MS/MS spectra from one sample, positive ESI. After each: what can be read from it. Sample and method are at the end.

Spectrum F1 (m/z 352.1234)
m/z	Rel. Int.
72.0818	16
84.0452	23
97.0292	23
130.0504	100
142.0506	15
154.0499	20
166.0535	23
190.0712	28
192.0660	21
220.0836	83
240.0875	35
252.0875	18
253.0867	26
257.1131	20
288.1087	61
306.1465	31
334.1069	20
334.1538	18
C13H22NO10+; most likely C13H21NO10 as [M+H]+. No structure assigned. Likely class: Carboxylic acids and derivatives. RT = 179 s.
Assigned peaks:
  72.0818 C4H10N+
  84.0452 C4H6NO+
  97.0292 C5H5O2+
  130.0504 C5H8NO3+
  142.0506 C6H8NO3+
  154.0499 C7H8NO3+ loss of C6H14O7
  190.0712 C7H12NO5+ loss of C6H10O5
  192.0660 C10H10NO3+ loss of C3H12O7
  240.0875 C11H14NO5+ loss of C2H8O5
  252.0875 C12H14NO5+ loss of CH8O5
  288.1087 C12H18NO7+ loss of CH2O2 + H2O

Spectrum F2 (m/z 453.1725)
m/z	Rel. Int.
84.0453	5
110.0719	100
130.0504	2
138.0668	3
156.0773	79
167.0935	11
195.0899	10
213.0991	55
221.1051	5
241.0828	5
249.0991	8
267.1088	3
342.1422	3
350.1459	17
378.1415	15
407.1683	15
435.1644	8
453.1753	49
C18H25N6O8+; most likely C18H24N6O8 as [M+H]+. No structure assigned. Likely class: Polypeptides. RT = 185 s.
Assigned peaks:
  84.0453 C4H6NO+
  110.0719 C5H8N3+
  156.0773 C6H10N3O2+
  167.0935 C7H11N4O+
  213.0991 C8H13N4O3+
  221.1051 C10H13N4O2+
  241.0828 C10H13N2O5+
  249.0991 C11H13N4O3+
  350.1459 C12H22N4O8+•
  378.1415 C16H20N5O6+ loss of C2H5NO2
  407.1683 C17H23N6O6+ loss of CH2O2
  435.1644 C18H23N6O7+ loss of H2O
  453.1753 C18H25N6O8+ (precursor)
Possible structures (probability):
  O=C(O)CCC(NC(=O)C1CCC(=O)N1)C(=O)NC(Cc1cnc[nH]1)C(=O)NCC(=O)O as [M+H]+ (in silico): 0.17
  NC(CCC(=O)O)C(=O)NC(CCC(=O)O)C(=O)NC(Cc1cnc[nH]1)C(=O)NCC(=O)O as [M+H-H2O]+ (in silico): 0.03
  other: 0.80

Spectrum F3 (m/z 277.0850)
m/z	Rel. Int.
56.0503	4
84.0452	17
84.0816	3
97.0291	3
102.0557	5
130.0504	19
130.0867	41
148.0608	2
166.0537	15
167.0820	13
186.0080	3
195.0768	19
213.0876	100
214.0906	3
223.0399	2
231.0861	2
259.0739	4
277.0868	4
Composition C10H17N2O5S+; not identified further. Likely class: Carboxylic acids and derivatives. RT = 178 s.
Assigned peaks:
  56.0503 C3H6N+
  84.0452 C4H6NO+ loss of C6H11NO4S
  102.0557 C4H8NO2+ loss of C6H9NO3S
  130.0504 C5H8NO3+ loss of C5H9NO2S
  130.0867 C6H12NO2+ loss of C4H5NO3S
  166.0537 C5H12NO3S+ loss of C5H5NO2
  167.0820 C8H11N2O2+ loss of C2H6O3S
  195.0768 C9H11N2O3+ loss of CH6O2S
  213.0876 C9H13N2O4+ loss of CH4OS
  277.0868 C10H17N2O5S+ (precursor)

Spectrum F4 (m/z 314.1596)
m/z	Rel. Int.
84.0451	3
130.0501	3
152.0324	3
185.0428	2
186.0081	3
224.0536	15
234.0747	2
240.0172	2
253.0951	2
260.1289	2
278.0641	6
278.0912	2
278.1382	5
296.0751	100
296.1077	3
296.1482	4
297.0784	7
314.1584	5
Unknown. RT = 182 s

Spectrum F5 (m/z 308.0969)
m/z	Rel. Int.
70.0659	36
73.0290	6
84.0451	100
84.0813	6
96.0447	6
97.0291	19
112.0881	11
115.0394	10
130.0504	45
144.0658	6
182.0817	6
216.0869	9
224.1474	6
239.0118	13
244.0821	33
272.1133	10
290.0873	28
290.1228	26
Ion formula probably C11H18NO9+. Likely class: Carboxylic acids and derivatives. RT = 179 s.
Assigned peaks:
  70.0659 C4H8N+
  73.0290 C3H5O2+
  84.0451 C4H6NO+
  84.0813 C5H10N+
  96.0447 C5H6NO+
  97.0291 C5H5O2+
  115.0394 C5H7O3+ loss of C6H11NO6
  130.0504 C5H8NO3+ loss of C6H10O6
  144.0658 C6H10NO3+ loss of C5H8O6
  182.0817 C9H12NO3+ loss of C2H6O6
  216.0869 C9H14NO5+ loss of C2H4O4
  244.0821 C10H14NO6+ loss of CH2O2 + H2O

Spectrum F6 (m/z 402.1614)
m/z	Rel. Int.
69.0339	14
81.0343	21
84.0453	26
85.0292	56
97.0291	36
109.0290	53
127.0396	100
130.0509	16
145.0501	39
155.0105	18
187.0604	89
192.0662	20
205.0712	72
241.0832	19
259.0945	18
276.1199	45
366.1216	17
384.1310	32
Composition C14H28NO12+; not identified further. RT = 179 s.
Assigned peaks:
  69.0339 C4H5O+
  81.0343 C5H5O+
  85.0292 C4H5O2+
  97.0291 C5H5O2+
  109.0290 C6H5O2+
  127.0396 C6H7O3+
  145.0501 C6H9O4+
  187.0604 C8H11O5+
  192.0662 C10H10NO3+
  205.0712 C8H13O6+ loss of C6H15NO6

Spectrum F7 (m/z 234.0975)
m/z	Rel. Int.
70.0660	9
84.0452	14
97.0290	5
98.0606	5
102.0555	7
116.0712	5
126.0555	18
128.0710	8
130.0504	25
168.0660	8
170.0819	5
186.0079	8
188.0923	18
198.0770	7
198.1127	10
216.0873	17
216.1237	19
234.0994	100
Composition C9H16NO6+; not identified further. RT = 178 s.
Assigned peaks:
  70.0660 C4H8N+ loss of C5H8O6
  84.0452 C4H6NO+ loss of C5H10O5
  97.0290 C5H5O2+ loss of C4H11NO4
  98.0606 C5H8NO+ loss of C4H8O5
  102.0555 C4H8NO2+ loss of C5H8O4
  116.0712 C5H10NO2+ loss of C4H6O4
  126.0555 C6H8NO2+ loss of C3H8O4
  128.0710 C6H10NO2+ loss of C3H6O4
  130.0504 C5H8NO3+ loss of C4H8O3
  168.0660 C8H10NO3+ loss of CH6O3
  170.0819 C8H12NO3+ loss of CH2O2 + H2O
  188.0923 C8H14NO4+ loss of CH2O2
  198.0770 C9H12NO4+ loss of 2 H2O
  216.0873 C9H14NO5+ loss of H2O
  234.0994 C9H16NO6+ (precursor)
Possible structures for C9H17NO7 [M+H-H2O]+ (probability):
  CC(NC(C=O)C(O)C(O)C(O)CO)C(=O)O: 0.10
  other: 0.90

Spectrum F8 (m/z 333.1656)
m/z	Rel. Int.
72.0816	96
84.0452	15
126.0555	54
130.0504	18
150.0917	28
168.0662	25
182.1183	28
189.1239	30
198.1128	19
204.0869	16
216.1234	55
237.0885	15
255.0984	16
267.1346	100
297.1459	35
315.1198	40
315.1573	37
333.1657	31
Ion formula probably C14H25N2O7+. RT = 184 s.
Assigned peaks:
  72.0816 C4H10N+
  84.0452 C4H6NO+
  126.0555 C6H8NO2+
  130.0504 C5H8NO3+
  150.0917 C9H12NO+ loss of C5H13NO6
  168.0662 C8H10NO3+ loss of C6H15NO4
  182.1183 C10H16NO2+ loss of C4H9NO5
  189.1239 C8H17N2O3+ loss of C6H8O4
  198.1128 C10H16NO3+ loss of C4H9NO4
  204.0869 C8H14NO5+ loss of C6H11NO2
  216.1234 C10H18NO4+ loss of C4H7NO3
  237.0885 C11H13N2O4+ loss of C3H12O3
  255.0984 C11H15N2O5+ loss of C3H10O2
  267.1346 C13H19N2O4+ loss of CH6O3
  297.1459 C14H21N2O5+ loss of 2 H2O
  315.1573 C14H23N2O6+ loss of H2O
  333.1657 C14H25N2O7+ (precursor)

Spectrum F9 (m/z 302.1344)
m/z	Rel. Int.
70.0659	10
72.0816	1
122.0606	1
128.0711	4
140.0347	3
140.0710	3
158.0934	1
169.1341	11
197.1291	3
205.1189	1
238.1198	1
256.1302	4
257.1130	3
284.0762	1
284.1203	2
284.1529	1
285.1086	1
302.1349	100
Ion formula probably C12H20N3O6+. RT = 184 s.
Assigned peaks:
  70.0659 C4H8N+
  72.0816 C4H10N+
  122.0606 C7H8NO+ loss of C5H12N2O5
  128.0711 C6H10NO2+ loss of C6H10N2O4
  140.0347 C6H6NO3+ loss of C6H14N2O3
  140.0710 C7H10NO2+ loss of C5H10N2O4
  158.0934 C6H12N3O2+ loss of C6H8O4
  169.1341 C9H17N2O+ loss of C3H3NO5
  197.1291 C10H17N2O2+ loss of C2H3NO4
  205.1189 C8H17N2O4+ loss of C4H3NO2
  238.1198 C11H16N3O3+ loss of CH2O2 + H2O
  256.1302 C11H18N3O4+ loss of CH2O2
  285.1086 C12H17N2O6+ loss of NH3
  302.1349 C12H20N3O6+ (precursor)

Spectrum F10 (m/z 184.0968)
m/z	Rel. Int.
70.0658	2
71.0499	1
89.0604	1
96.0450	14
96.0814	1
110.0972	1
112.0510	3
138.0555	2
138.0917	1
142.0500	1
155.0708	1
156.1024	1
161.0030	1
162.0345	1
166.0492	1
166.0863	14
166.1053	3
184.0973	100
Composition C9H14NO3+; not identified further. RT = 184 s.
Assigned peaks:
  70.0658 C4H8N+ loss of C5H6O3
  71.0499 C4H7O+ loss of C5H7NO2
  89.0604 C4H9O2+ loss of C5H5NO
  96.0450 C5H6NO+ loss of C4H8O2
  96.0814 C6H10N+ loss of C3H4O3
  110.0972 C7H12N+ loss of C2H2O3
  138.0555 C7H8NO2+ loss of C2H6O
  138.0917 C8H12NO+ loss of CH2O2
  155.0708 C8H11O3+ loss of CH3N
  156.1024 C8H14NO2+ loss of CO
  166.0863 C9H12NO2+ loss of H2O
  184.0973 C9H14NO3+ (precursor)

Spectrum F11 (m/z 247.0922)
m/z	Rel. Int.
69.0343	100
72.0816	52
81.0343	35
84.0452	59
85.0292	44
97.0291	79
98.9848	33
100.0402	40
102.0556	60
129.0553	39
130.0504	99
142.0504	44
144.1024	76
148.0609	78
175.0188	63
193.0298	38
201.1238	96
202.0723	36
C9H15N2O6+; most likely C9H14N2O6 as [M+H]+. No structure assigned. Likely class: Carboxylic acids and derivatives. RT = 185 s.
Assigned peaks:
  69.0343 C4H5O+ loss of C5H10N2O5
  72.0816 C4H10N+ loss of C5H5NO6
  81.0343 C5H5O+ loss of C4H10N2O5
  84.0452 C4H6NO+ loss of C5H9NO5
  85.0292 C4H5O2+ loss of C5H10N2O4
  97.0291 C5H5O2+ loss of C4H10N2O4
  100.0402 C4H6NO2+ loss of C5H9NO4
  102.0556 C4H8NO2+ loss of C5H7NO4
  129.0553 C6H9O3+ loss of C3H6N2O3
  130.0504 C5H8NO3+ loss of C4H7NO3
  142.0504 C6H8NO3+ loss of C3H7NO3
  144.1024 C7H14NO2+ loss of C2HNO4
  148.0609 C5H10NO4+ loss of C4H5NO2
  202.0723 C8H12NO5+ loss of CH3NO

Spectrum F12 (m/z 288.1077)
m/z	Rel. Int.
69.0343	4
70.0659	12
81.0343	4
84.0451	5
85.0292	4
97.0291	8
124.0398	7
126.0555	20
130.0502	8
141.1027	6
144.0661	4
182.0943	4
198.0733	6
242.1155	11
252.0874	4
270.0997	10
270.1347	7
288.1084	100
Composition C12H18NO7+; not identified further. RT = 180 s.
Assigned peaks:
  69.0343 C4H5O+
  70.0659 C4H8N+
  81.0343 C5H5O+
  84.0451 C4H6NO+
  85.0292 C4H5O2+
  97.0291 C5H5O2+ loss of C7H13NO5
  124.0398 C6H6NO2+ loss of C6H12O5
  126.0555 C6H8NO2+ loss of C6H10O5
  130.0502 C5H8NO3+ loss of C7H10O4
  144.0661 C6H10NO3+ loss of C6H8O4
  182.0943 C10H14O3+•
  252.0874 C12H14NO5+ loss of 2 H2O
  288.1084 C12H18NO7+ (precursor)

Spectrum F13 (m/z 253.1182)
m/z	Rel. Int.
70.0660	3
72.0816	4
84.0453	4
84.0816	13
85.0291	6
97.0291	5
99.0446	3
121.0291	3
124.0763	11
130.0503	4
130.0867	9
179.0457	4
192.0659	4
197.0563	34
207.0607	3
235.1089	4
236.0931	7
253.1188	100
Composition C12H17N2O4+; not identified further. RT = 179 s.
Assigned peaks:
  70.0660 C4H8N+ loss of C8H9NO4
  72.0816 C4H10N+ loss of C8H7NO4
  84.0453 C4H6NO+ loss of C8H11NO3
  84.0816 C5H10N+ loss of C7H7NO4
  85.0291 C4H5O2+ loss of C8H12N2O2
  97.0291 C5H5O2+ loss of C7H12N2O2
  99.0446 C5H7O2+ loss of C7H10N2O2
  121.0291 C7H5O2+ loss of C5H12N2O2
  124.0763 C7H10NO+ loss of C5H7NO3
  130.0503 C5H8NO3+ loss of C7H9NO
  130.0867 C6H12NO2+ loss of C6H5NO2
  179.0457 C8H7N2O3+ loss of C4H10O
  192.0659 C10H10NO3+ loss of C2H7NO
  197.0563 C8H9N2O4+ loss of C4H8
  235.1089 C12H15N2O3+ loss of H2O
  236.0931 C12H14NO4+ loss of NH3
  253.1188 C12H17N2O4+ (precursor)

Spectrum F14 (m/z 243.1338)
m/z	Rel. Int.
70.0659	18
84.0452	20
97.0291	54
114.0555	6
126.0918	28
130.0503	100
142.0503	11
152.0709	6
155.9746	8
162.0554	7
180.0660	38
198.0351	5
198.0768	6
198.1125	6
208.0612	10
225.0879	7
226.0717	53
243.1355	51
Composition C11H19N2O4+; not identified further. Likely class: Carboxylic acids and derivatives. RT = 179 s.
Assigned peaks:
  70.0659 C4H8N+ loss of C7H11NO4
  84.0452 C4H6NO+ loss of C7H13NO3
  97.0291 C5H5O2+ loss of C6H14N2O2
  114.0555 C5H8NO2+ loss of C6H11NO2
  126.0918 C7H12NO+ loss of C4H7NO3
  130.0503 C5H8NO3+ loss of C6H11NO
  142.0503 C6H8NO3+ loss of C5H11NO
  152.0709 C8H10NO2+ loss of C3H9NO2
  162.0554 C9H8NO2+ loss of C2H11NO2
  180.0660 C9H10NO3+ loss of C2H9NO
  198.0768 C9H12NO4+ loss of C2H7N
  198.1125 C10H16NO3+ loss of CH3NO
  243.1355 C11H19N2O4+ (precursor)

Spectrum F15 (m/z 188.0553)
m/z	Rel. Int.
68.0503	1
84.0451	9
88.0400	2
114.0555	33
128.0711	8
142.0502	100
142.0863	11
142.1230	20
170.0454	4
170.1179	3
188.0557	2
Composition C7H10NO5+; not identified further. Likely class: Carboxylic acids and derivatives. RT = 184 s.
Assigned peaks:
  84.0451 C4H6NO+ loss of C3H4O4
  114.0555 C5H8NO2+ loss of C2H2O3
  142.0502 C6H8NO3+ loss of CH2O2
  170.0454 C7H8NO4+ loss of H2O
  188.0557 C7H10NO5+ (precursor)

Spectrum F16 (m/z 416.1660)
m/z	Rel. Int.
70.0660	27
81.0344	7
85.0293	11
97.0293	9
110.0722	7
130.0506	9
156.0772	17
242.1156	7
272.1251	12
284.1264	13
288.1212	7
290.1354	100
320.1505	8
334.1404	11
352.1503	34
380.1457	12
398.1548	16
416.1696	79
Ion formula probably C17H26N3O9+. RT = 180 s.
Assigned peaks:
  70.0660 C4H8N+
  81.0344 C5H5O+
  85.0293 C4H5O2+
  97.0293 C5H5O2+
  110.0722 C5H8N3+
  130.0506 C5H8NO3+
  156.0772 C6H10N3O2+
  272.1251 C11H18N3O5+ loss of C6H8O4
  284.1264 C14H20O6+•
  288.1212 C11H18N3O6+ loss of C6H8O3
  290.1354 C11H20N3O6+ loss of C6H6O3
  334.1404 C16H20N3O5+ loss of CH6O4
  380.1457 C17H22N3O7+ loss of 2 H2O
  416.1696 C17H26N3O9+ (precursor)

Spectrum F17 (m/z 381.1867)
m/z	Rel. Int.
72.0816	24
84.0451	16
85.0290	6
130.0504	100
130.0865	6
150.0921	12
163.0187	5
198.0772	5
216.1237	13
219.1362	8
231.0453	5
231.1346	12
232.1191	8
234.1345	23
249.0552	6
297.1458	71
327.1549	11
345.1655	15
C15H29N2O9+; most likely C15H28N2O9 as [M+H]+. No structure assigned. Likely class: Carboxylic acids and derivatives. RT = 183 s.
Assigned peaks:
  72.0816 C4H10N+
  84.0451 C4H6NO+
  85.0290 C4H5O2+
  130.0504 C5H8NO3+
  130.0865 C6H12NO2+
  150.0921 C9H12NO+
  198.0772 C9H12NO4+ loss of C6H17NO5
  216.1237 C10H18NO4+ loss of C5H11NO5
  231.1346 C10H19N2O4+ loss of C5H10O5
  232.1191 C10H18NO5+ loss of C5H11NO4
  234.1345 C10H20NO5+ loss of C5H9NO4
  297.1458 C14H21N2O5+ loss of CH8O4

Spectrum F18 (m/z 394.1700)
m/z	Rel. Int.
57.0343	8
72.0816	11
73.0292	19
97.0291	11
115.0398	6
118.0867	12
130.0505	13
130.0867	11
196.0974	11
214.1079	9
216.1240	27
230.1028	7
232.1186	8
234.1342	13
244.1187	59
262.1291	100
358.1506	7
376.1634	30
Composition C16H28NO10+; not identified further. RT = 182 s.
Assigned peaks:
  57.0343 C3H5O+
  72.0816 C4H10N+
  73.0292 C3H5O2+
  97.0291 C5H5O2+
  115.0398 C5H7O3+
  118.0867 C5H12NO2+
  130.0505 C5H8NO3+
  130.0867 C6H12NO2+
  196.0974 C10H14NO3+ loss of C6H14O7
  214.1079 C10H16NO4+ loss of C6H12O6
  216.1240 C10H18NO4+ loss of C6H10O6
  230.1028 C10H16NO5+ loss of C6H12O5
  232.1186 C10H18NO5+ loss of C6H10O5
  234.1342 C10H20NO5+ loss of C6H8O5
  244.1187 C11H18NO5+ loss of C5H10O5
  262.1291 C11H20NO6+ loss of C5H8O4
  358.1506 C16H24NO8+ loss of 2 H2O

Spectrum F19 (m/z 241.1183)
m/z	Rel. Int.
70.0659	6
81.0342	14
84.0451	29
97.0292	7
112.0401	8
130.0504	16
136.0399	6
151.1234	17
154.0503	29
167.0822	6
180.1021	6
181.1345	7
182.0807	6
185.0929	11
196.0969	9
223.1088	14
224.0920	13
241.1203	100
Composition C11H17N2O4+; not identified further. Likely class: Carboxylic acids and derivatives. RT = 179 s.
Assigned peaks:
  70.0659 C4H8N+ loss of C7H9NO4
  81.0342 C5H5O+ loss of C6H12N2O3
  84.0451 C4H6NO+ loss of C7H11NO3
  97.0292 C5H5O2+ loss of C6H12N2O2
  112.0401 C5H6NO2+ loss of C6H11NO2
  130.0504 C5H8NO3+ loss of C6H9NO
  136.0399 C7H6NO2+ loss of C4H11NO2
  151.1234 C9H15N2+ loss of C2H2O4
  154.0503 C7H8NO3+ loss of C4H9NO
  167.0822 C8H11N2O2+ loss of C3H6O2
  180.1021 C10H14NO2+ loss of CH3NO2
  185.0929 C8H13N2O3+ loss of C3H4O
  196.0969 C10H14NO3+ loss of CH3NO
  223.1088 C11H15N2O3+ loss of H2O
  224.0920 C11H14NO4+ loss of NH3
  241.1203 C11H17N2O4+ (precursor)

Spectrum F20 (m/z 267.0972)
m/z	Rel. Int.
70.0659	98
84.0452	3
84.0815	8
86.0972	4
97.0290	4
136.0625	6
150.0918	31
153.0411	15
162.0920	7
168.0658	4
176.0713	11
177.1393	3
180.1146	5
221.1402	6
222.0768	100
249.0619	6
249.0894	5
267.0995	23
Composition C12H15N2O5+; not identified further. Likely class: Carboxylic acids and derivatives. RT = 184 s.
Assigned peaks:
  70.0659 C4H8N+ loss of C8H7NO5
  84.0815 C5H10N+ loss of C7H5NO5
  97.0290 C5H5O2+ loss of C7H10N2O3
  150.0918 C9H12NO+ loss of C3H3NO4
  162.0920 C10H12NO+ loss of C2H3NO4
  168.0658 C8H10NO3+ loss of C4H5NO2
  176.0713 C10H10NO2+ loss of C2H5NO3
  222.0768 C11H12NO4+ loss of CH3NO
  267.0995 C12H15N2O5+ (precursor)

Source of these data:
Source given for the study: cereal vinegar sediment (food)
Instrument: Q Exactive HF-X
Study design: Untargeted LC-MS/MS profiling of the metabolite composition of cereal vinegar sediment, a precipitate from traditional grain vinegar. Runs are replicate extracts of the same sediment in positive mode; the hepatoprotective mouse study is not part of these runs.
Method: positive mode, HSS T3, Q Exactive HF-X
Material: cereal vinegar sediment
Extract: 80% methanol
Project: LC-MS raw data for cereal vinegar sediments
